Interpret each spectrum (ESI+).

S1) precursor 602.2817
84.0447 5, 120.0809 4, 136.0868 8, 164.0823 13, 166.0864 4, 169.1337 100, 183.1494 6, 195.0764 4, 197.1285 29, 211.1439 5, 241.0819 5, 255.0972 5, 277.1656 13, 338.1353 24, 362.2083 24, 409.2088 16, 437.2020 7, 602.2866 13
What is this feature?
Likely formula C29H39N5O9 ([M+H]+, ion C29H40N5O9+). Eluted at 2.7 min.
Chance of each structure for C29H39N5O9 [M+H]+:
  CC(C)C(NC(=O)C1CCCN1C(=O)C(CCC(=O)O)NC(=O)C1CCC(=O)N1)C(=O)NC(Cc1ccccc1)C(=O)O (in silico), p=0.20
  something else, p=0.80

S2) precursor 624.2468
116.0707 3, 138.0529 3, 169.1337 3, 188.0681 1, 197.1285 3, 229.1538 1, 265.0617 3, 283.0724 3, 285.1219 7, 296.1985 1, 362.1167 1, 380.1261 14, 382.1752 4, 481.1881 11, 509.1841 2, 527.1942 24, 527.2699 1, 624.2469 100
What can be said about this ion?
Likely formula C29H39N5O7S ([M+Na]+, ion C29H39N5NaO7S+). Eluted at 3.0 min.
Chance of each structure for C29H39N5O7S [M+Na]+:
  CSCCC(NC(=O)C1CCC(=O)N1)C(=O)N1CCCC1C(=O)NC(Cc1ccccc1)C(=O)N1CCCC1C(=O)O (in silico), p=0.18
  something else, p=0.82

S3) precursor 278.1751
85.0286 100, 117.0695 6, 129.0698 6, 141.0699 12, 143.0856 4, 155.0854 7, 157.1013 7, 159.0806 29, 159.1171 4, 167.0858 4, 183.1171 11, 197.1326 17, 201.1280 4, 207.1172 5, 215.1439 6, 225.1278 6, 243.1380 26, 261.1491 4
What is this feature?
The ion is C16H24NO3+. Eluted at 4.2 min.

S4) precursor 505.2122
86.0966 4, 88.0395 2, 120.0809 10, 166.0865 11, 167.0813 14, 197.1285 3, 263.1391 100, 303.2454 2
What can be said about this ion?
The ion is C24H33N4O6S+. Eluted at 3.0 min.

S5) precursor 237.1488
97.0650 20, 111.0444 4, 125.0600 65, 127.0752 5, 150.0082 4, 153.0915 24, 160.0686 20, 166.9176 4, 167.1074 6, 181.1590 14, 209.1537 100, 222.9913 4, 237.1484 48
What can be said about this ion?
Main product ions: 209.1537 C13H21O2+, 153.0915 C9H13O2+, 125.0600 C7H9O2+. The ion is C14H21O3+. Eluted at 3.7 min.

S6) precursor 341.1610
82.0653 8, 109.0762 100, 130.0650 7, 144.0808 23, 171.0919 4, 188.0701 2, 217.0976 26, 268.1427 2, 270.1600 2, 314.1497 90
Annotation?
Likely formula C18H20N4O3 ([M+H]+, ion C18H21N4O3+). Eluted at 3.4 min.
Chance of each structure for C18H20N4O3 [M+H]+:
  N#CCN1CCCC1C(=O)NC(Cc1c[nH]c2ccccc12)C(=O)O (in silico), p=0.22
  something else, p=0.78

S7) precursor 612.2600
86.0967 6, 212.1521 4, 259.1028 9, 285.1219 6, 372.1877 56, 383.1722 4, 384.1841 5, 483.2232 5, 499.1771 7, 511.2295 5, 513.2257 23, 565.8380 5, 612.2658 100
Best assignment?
No annotation. Eluted at 2.5 min.

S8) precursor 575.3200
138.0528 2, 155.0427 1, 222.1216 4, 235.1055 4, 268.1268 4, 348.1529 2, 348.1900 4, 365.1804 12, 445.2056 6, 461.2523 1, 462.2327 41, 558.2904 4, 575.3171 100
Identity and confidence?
Assigned ions: 462.2327 C20H33N5NaO6+, 445.2056 C20H30N4NaO6+, 365.1804 C15H26N4NaO5+. Likely formula C26H44N6O7 ([M+Na]+, ion C26H44N6NaO7+). Eluted at 2.5 min.
Chance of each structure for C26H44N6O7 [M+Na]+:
  CCC(C)C(NC(=O)C(N)CC(N)=O)C(=O)N1CCCC1C(=O)N1CCCC1C(=O)NC(CC(C)C)C(=O)O, p=0.43
  CCC(C)C(NC(=O)C1CCCN1C(=O)C1CCCN1C(=O)C(NC(=O)C(N)CC(N)=O)C(C)CC)C(=O)O (in silico), p=0.03
  something else, p=0.54

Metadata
The study covers: Pseudomonas, Bacillus
Mass spectrometer: Q Exactive
Run details: medium: LB; time: 96 hours
Title: Pseud Bac timecourse
Accession: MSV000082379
